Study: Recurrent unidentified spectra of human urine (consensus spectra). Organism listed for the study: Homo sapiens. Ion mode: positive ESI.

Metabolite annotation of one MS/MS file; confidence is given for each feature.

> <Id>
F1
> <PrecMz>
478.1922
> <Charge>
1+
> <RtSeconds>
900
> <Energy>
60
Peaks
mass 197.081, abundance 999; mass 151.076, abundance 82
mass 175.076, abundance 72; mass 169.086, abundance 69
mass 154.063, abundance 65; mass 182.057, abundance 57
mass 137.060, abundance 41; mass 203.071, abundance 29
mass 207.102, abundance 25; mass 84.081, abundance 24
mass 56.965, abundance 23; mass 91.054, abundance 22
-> C20H32NO12+; most likely C20H28O12 as [M+NH4]+. No structure assigned.
Annotated peaks: 137.060 = C8H9O2+ | 151.076 = C9H11O2+ | 169.086 = C9H13O3+ | 175.076 = C11H11O2+ | 197.081 = C10H13O4+

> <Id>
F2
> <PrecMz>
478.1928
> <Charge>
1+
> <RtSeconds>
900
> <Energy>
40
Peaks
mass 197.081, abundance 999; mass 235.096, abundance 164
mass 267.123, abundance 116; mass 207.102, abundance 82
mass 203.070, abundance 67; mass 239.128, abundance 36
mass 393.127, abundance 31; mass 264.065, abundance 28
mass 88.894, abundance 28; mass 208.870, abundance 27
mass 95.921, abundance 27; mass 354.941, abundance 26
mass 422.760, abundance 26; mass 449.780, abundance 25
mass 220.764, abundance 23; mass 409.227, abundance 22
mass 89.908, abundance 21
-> C20H32NO12+; most likely C20H28O12 as [M+NH4]+. No structure assigned.
Annotated peaks: 197.081 = C10H13O4+ | 203.070 = C12H11O3+ | 207.102 = C12H15O3+ | 235.096 = C13H15O4+ | 267.123 = C14H19O5+

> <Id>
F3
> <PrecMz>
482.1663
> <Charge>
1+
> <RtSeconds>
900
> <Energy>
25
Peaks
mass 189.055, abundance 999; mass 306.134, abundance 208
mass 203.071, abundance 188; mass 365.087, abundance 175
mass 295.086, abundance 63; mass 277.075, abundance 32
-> C22H28NO11+; most likely C22H27NO11 as [M+H]+. No structure assigned.
Annotated peaks: 189.055 = C11H9O3+ | 203.071 = C12H11O3+ | 306.134 = C16H20NO5+ | 365.087 = C17H17O9+

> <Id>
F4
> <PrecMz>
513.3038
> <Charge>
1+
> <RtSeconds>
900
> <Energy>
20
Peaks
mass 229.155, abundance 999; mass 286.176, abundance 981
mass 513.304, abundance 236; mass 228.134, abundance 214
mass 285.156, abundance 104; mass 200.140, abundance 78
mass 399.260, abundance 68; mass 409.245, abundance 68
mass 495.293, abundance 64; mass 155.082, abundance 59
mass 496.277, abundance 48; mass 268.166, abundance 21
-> C23H41N6O7+; most likely C23H40N6O7 as [M+H]+. No structure assigned.
Annotated peaks: 155.082 = C7H11N2O2+ | 200.140 = C9H18N3O2+ | 228.134 = C10H18N3O3+ | 229.155 = C11H21N2O3+ | 285.156 = C12H21N4O4+ | 286.176 = C13H24N3O4+ | 399.260 = C19H35N4O5+ | 409.245 = C20H33N4O5+ | 495.293 = C23H39N6O6+ loss of H2O | 496.277 = C23H38N5O7+ loss of NH3 | 513.304 = C23H41N6O7+ (precursor)

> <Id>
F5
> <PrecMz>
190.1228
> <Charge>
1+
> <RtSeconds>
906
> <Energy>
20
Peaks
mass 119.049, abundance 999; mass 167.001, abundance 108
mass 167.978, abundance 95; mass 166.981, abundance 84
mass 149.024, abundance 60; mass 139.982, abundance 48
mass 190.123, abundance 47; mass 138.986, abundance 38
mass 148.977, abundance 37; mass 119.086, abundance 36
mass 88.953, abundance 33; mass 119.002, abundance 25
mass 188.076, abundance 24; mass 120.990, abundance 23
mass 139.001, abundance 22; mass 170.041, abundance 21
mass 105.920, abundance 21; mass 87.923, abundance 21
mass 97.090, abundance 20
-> Composition C12H16NO+; not identified further.
Annotated peaks: 119.049 = C8H7O+ loss of C4H9N | 190.123 = C12H16NO+ (precursor)

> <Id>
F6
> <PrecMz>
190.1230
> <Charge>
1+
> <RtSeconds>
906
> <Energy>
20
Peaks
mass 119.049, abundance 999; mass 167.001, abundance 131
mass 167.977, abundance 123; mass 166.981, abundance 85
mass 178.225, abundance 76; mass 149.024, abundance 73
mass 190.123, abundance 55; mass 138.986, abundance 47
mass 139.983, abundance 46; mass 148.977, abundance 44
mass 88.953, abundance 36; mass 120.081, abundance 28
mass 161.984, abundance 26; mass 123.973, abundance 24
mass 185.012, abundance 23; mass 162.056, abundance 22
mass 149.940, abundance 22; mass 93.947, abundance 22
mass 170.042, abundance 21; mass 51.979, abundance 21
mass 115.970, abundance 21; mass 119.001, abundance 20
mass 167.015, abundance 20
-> Composition C12H16NO+; not identified further.
Annotated peaks: 119.049 = C8H7O+ loss of C4H9N | 190.123 = C12H16NO+ (precursor)

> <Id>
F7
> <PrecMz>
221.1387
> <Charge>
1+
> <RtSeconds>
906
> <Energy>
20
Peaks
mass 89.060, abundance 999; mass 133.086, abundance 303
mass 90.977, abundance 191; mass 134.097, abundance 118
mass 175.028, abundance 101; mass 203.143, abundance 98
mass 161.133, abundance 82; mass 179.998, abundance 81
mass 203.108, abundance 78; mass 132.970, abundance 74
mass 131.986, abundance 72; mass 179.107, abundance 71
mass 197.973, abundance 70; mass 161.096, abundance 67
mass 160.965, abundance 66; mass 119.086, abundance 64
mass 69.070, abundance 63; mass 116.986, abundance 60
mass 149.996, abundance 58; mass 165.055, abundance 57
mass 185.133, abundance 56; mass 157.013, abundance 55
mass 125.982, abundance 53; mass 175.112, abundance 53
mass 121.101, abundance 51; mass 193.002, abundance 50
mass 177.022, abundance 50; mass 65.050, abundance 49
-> C10H21O5+; most likely C10H20O5 as [M+H]+. No structure assigned.
Annotated peaks: 69.070 = C5H9+ | 89.060 = C4H9O2+ | 119.086 = C9H11+ | 121.101 = C9H13+ | 133.086 = C6H13O3+ loss of C4H8O2
Possible structures (probability): 15-Crown-5, C1COCCOCCOCCOCCO1 as [M+H]+: 50% | pentaethylene glycol, OCCOCCOCCOCCOCCO as [M+H-H2O]+: 14% | something else: 36%

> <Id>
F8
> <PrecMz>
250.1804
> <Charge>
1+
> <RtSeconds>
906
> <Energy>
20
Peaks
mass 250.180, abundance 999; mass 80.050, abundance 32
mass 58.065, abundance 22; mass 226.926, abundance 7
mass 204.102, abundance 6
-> Composition C15H24NO2+; not identified further.
Annotated peaks: 58.065 = C3H8N+ | 80.050 = C5H6N+ | 250.180 = C15H24NO2+ (precursor)
Possible structures (probability): 10-pyridin-1-ium-1-yldecanoic acid, O=C(O)CCCCCCCCC[n+]1ccccc1 as [M]+: 24% | N,O-Desmethyltramadol, CN(C)CC1CCCCC1(O)c1cccc(O)c1 as [M+H]+: 5% | something else: 71%

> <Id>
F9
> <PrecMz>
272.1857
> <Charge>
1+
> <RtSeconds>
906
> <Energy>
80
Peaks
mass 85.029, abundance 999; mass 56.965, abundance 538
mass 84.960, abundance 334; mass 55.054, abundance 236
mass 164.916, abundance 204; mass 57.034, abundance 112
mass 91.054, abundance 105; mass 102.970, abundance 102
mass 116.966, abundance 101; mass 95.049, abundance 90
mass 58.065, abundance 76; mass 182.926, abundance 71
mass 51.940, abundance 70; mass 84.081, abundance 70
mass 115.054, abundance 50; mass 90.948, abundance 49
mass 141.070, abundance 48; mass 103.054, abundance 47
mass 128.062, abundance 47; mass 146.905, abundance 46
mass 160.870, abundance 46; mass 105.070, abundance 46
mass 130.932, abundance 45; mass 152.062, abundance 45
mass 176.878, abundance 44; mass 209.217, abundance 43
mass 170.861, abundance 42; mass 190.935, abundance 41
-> Composition C14H26NO4+; not identified further.
Annotated peaks: 55.054 = C4H7+ | 57.034 = C3H5O+ | 58.065 = C3H8N+ | 84.081 = C5H10N+ | 85.029 = C4H5O2+ | 91.054 = C7H7+ | 95.049 = C6H7O+ | 103.054 = C8H7+ | 105.070 = C8H9+ | 115.054 = C9H7+ | 141.070 = C11H9+

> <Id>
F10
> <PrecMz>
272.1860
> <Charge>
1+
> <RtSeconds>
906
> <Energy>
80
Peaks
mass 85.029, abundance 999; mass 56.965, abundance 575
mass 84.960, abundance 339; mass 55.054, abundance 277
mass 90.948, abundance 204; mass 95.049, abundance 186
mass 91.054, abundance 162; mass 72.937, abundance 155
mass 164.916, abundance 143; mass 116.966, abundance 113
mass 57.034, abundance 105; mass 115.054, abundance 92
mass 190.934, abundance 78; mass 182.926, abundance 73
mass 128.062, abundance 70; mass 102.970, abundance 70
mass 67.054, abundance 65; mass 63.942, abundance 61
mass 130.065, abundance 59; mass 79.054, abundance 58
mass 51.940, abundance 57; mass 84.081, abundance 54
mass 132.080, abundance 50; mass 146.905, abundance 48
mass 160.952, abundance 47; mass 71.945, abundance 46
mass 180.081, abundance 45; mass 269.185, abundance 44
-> Composition C14H26NO4+; not identified further. Likely class: Fatty Acyls.
Annotated peaks: 55.054 = C4H7+ | 57.034 = C3H5O+ | 67.054 = C5H7+ | 79.054 = C6H7+ | 84.081 = C5H10N+ | 85.029 = C4H5O2+ | 91.054 = C7H7+ | 95.049 = C6H7O+ | 115.054 = C9H7+ | 130.065 = C9H8N+ | 132.080 = C9H10N+

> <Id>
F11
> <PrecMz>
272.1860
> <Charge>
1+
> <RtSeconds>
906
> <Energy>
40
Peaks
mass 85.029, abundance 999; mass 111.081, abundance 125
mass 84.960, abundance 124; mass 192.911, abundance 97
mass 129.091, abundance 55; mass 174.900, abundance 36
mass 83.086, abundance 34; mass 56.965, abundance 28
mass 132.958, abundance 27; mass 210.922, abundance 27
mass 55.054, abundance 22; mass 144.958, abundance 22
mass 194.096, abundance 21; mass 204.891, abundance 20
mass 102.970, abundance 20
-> Composition C14H26NO4+; not identified further.
Annotated peaks: 85.029 = C4H5O2+ | 111.081 = C7H11O+ | 129.091 = C7H13O2+

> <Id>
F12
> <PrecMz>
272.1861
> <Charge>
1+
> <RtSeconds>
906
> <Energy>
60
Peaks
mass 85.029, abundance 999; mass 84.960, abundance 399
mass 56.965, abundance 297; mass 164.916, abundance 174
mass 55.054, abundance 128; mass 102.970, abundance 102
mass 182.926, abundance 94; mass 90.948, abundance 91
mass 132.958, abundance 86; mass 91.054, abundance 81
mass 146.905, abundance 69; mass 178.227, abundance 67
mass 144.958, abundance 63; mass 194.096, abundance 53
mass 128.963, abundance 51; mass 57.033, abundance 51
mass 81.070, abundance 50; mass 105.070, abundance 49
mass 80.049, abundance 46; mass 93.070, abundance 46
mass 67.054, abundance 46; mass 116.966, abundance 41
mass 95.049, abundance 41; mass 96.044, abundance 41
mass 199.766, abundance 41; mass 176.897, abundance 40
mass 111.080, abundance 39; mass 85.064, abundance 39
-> Composition C14H26NO4+; not identified further.
Annotated peaks: 55.054 = C4H7+ | 57.033 = C3H5O+ | 67.054 = C5H7+ | 80.049 = C5H6N+ | 81.070 = C6H9+ | 85.029 = C4H5O2+ | 91.054 = C7H7+ | 93.070 = C7H9+ | 95.049 = C6H7O+ | 96.044 = C5H6NO+ | 105.070 = C8H9+

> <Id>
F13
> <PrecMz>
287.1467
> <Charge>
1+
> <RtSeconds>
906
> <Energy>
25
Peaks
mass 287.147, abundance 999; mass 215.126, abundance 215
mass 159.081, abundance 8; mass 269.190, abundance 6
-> Composition C12H24NaO6+; not identified further.
Annotated peaks: 215.126 = C9H20NaO4+ loss of C3H4O2 | 287.147 = C12H24NaO6+ (precursor)

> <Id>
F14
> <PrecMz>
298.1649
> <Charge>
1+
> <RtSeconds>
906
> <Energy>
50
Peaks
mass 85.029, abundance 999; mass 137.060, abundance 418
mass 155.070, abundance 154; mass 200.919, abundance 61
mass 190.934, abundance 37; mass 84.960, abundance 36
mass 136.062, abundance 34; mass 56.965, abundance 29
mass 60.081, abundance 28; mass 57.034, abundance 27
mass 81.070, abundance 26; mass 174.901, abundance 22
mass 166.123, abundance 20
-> Composition C15H24NO5+; not identified further.
Annotated peaks: 85.029 = C4H5O2+ | 137.060 = C8H9O2+ | 155.070 = C8H11O3+

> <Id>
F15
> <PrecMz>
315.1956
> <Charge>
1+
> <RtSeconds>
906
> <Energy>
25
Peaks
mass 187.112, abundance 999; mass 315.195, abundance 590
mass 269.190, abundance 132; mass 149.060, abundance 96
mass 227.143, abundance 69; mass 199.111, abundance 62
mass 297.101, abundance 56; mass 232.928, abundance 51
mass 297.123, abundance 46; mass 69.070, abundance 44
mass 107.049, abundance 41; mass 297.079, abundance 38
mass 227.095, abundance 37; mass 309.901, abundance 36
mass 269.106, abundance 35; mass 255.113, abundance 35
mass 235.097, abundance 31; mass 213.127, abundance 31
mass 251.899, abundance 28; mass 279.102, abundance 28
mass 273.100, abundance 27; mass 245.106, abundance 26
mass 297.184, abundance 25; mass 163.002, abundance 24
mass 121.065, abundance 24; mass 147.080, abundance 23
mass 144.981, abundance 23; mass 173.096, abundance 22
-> C20H27O3+; most likely C20H26O3 as [M+H]+. No structure assigned.
Annotated peaks: 69.070 = C5H9+ | 107.049 = C7H7O+ | 149.060 = C9H9O2+ | 187.112 = C13H15O+ | 199.111 = C14H15O+ | 227.143 = C16H19O+ loss of C4H8O2 | 269.190 = C19H25O+ loss of CH2O2 | 315.195 = C20H27O3+ (precursor)
Possible structures for C20H26O3 [M+H]+ (probability): CC(C)c1ccc2c(c1)C(=O)CC1C(C)(C(=O)O)CCCC21C: 33% | CC(C)c1ccc2c(c1)C(=O)CC1C(C)(OC=O)CCCC21C: 4% | something else: 63%

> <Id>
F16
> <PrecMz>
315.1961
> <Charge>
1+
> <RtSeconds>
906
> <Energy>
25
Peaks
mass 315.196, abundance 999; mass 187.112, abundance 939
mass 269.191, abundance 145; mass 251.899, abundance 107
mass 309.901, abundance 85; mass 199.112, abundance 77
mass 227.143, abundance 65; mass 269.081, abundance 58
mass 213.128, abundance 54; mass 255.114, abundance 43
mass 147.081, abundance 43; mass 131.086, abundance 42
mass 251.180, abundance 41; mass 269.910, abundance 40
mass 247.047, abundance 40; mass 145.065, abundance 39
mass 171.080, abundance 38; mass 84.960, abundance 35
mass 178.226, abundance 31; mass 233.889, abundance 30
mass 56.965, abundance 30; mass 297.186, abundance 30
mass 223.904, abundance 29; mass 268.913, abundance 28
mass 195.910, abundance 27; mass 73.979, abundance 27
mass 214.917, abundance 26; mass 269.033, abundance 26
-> C20H27O3+; most likely C20H26O3 as [M+H]+. No structure assigned.
Annotated peaks: 131.086 = C10H11+ | 145.065 = C10H9O+ | 147.081 = C10H11O+ | 171.080 = C12H11O+ | 187.112 = C13H15O+ | 199.112 = C14H15O+ | 213.128 = C15H17O+ | 227.143 = C16H19O+ loss of C4H8O2 | 251.180 = C19H23+ loss of CH2O2 + H2O | 269.191 = C19H25O+ loss of CH2O2 | 315.196 = C20H27O3+ (precursor)
Possible structures for C20H26O3 [M+H]+ (probability): CC(C)c1ccc2c(c1)C(=O)CC1C(C)(C(=O)O)CCCC21C: 34% | CC(C)c1ccc2c(c1)C(=O)CC1C(C)(OC=O)CCCC21C: 4% | something else: 62%

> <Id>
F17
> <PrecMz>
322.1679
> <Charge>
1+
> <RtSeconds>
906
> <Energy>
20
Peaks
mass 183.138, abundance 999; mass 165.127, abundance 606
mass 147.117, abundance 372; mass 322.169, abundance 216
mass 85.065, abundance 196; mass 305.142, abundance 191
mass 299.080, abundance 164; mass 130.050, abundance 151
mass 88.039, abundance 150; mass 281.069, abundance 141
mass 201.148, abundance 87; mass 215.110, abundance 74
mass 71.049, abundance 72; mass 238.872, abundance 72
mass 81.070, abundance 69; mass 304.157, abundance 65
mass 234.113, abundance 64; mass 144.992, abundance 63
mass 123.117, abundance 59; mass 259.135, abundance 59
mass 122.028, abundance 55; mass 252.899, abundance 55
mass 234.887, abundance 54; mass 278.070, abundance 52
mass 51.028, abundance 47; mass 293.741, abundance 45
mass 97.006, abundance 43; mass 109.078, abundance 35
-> C14H28NO5S+; most likely C14H27NO5S as [M+H]+. No structure assigned.
Annotated peaks: 71.049 = C4H7O+ | 81.070 = C6H9+ | 85.065 = C5H9O+ | 88.039 = C3H6NO2+ | 122.028 = C3H8NO2S+ | 123.117 = C9H15+ | 130.050 = C5H8NO3+ | 147.117 = C11H15+ | 165.127 = C11H17O+ | 183.138 = C11H19O2+ | 201.148 = C11H21O3+ | 215.110 = C11H19O2S+ | 305.142 = C14H25O5S+ loss of NH3 | 322.169 = C14H28NO5S+ (precursor)

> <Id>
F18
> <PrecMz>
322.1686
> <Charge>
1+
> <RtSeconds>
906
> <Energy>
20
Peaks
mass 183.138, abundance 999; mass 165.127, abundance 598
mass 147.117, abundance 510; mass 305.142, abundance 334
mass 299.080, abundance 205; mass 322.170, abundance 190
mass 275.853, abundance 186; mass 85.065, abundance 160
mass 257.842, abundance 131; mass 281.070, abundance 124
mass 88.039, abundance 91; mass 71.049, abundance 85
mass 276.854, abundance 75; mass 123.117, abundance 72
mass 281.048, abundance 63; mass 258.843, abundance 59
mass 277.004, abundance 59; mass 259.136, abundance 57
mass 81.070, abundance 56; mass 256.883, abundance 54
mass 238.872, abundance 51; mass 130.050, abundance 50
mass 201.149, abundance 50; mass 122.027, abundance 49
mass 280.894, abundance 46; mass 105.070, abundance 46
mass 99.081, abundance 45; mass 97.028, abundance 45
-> Composition C14H28NO5S+; not identified further. Likely class: Carboxylic acids and derivatives.
Annotated peaks: 71.049 = C4H7O+ | 81.070 = C6H9+ | 85.065 = C5H9O+ | 88.039 = C3H6NO2+ | 97.028 = C5H5O2+ | 99.081 = C6H11O+ | 105.070 = C8H9+ | 122.027 = C3H8NO2S+ | 123.117 = C9H15+ | 130.050 = C5H8NO3+ | 147.117 = C11H15+ | 165.127 = C11H17O+ | 183.138 = C11H19O2+ | 201.149 = C11H21O3+ | 259.136 = C13H23O3S+ loss of CH5NO2 | 305.142 = C14H25O5S+ loss of NH3 | 322.170 = C14H28NO5S+ (precursor)

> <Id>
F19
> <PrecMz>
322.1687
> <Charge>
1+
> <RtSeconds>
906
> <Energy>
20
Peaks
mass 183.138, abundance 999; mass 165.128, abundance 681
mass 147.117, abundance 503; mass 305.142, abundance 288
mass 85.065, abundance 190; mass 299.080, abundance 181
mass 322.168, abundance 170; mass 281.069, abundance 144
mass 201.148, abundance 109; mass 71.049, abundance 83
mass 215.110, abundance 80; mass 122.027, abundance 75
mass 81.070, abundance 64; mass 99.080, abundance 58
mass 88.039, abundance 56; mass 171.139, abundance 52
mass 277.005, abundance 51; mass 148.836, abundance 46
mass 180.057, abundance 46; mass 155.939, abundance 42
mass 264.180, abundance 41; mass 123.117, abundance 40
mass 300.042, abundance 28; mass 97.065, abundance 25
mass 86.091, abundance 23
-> Composition C14H28NO5S+; not identified further.
Annotated peaks: 71.049 = C4H7O+ | 81.070 = C6H9+ | 85.065 = C5H9O+ | 88.039 = C3H6NO2+ | 99.080 = C6H11O+ | 122.027 = C3H8NO2S+ | 123.117 = C9H15+ | 147.117 = C11H15+ | 165.128 = C11H17O+ | 171.139 = C10H19O2+ | 183.138 = C11H19O2+ | 201.148 = C11H21O3+ | 215.110 = C11H19O2S+ | 305.142 = C14H25O5S+ loss of NH3 | 322.168 = C14H28NO5S+ (precursor)

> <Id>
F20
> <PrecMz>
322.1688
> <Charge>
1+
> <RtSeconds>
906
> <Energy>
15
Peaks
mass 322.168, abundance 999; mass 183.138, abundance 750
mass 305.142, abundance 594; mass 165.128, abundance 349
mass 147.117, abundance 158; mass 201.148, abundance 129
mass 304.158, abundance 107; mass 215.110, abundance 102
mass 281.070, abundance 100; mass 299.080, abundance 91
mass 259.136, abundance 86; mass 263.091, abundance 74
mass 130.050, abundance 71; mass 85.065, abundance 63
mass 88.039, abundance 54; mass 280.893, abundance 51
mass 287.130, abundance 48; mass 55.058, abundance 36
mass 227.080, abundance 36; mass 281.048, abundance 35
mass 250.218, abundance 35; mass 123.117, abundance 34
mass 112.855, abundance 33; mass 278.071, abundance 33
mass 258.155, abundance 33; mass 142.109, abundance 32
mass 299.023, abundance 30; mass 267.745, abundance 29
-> C14H28NO5S+; most likely C14H27NO5S as [M+H]+. No structure assigned. Likely class: Carboxylic acids and derivatives.
Annotated peaks: 85.065 = C5H9O+ | 88.039 = C3H6NO2+ | 123.117 = C9H15+ | 130.050 = C5H8NO3+ | 147.117 = C11H15+ | 165.128 = C11H17O+ | 183.138 = C11H19O2+ | 201.148 = C11H21O3+ | 215.110 = C11H19O2S+ | 259.136 = C13H23O3S+ loss of CH5NO2 | 304.158 = C14H26NO4S+ loss of H2O | 305.142 = C14H25O5S+ loss of NH3 | 322.168 = C14H28NO5S+ (precursor)

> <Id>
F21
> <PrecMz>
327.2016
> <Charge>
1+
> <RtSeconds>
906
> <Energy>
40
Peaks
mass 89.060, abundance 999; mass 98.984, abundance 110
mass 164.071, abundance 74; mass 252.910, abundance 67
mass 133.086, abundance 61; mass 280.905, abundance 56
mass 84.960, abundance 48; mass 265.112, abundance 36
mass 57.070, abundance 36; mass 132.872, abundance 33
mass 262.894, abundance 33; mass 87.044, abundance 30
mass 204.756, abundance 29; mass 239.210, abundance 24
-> C14H30O8, seen as [M+H]+; assigned to heptaethylene glycol, OCCOCCOCCOCCOCCOCCOCCO.
Annotated peaks: 89.060 = C4H9O2+ (piece *CCOCCO) | 133.086 = C6H13O3+ (piece *CCOCCOCCO)
Possible structures for C14H30O8 [M+H]+ (probability): heptaethylene glycol, OCCOCCOCCOCCOCCOCCOCCO: 98% | something else: 2%

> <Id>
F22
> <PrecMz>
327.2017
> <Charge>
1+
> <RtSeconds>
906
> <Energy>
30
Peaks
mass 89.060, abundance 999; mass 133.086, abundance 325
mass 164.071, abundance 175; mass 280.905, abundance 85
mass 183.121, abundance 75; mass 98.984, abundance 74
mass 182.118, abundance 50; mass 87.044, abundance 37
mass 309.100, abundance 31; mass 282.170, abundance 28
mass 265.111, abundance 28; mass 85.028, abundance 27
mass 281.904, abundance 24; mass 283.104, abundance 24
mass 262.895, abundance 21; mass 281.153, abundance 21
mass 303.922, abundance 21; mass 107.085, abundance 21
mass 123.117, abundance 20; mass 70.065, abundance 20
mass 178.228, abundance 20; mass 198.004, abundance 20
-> C14H30O8, seen as [M+H]+; assigned to heptaethylene glycol, OCCOCCOCCOCCOCCOCCOCCO.
Annotated peaks: 89.060 = C4H9O2+ (piece *CCOCCO) | 133.086 = C6H13O3+ (piece *CCOCCOCCO)
Possible structures for C14H30O8 [M+H]+ (probability): heptaethylene glycol, OCCOCCOCCOCCOCCOCCOCCO: 94% | something else: 6%
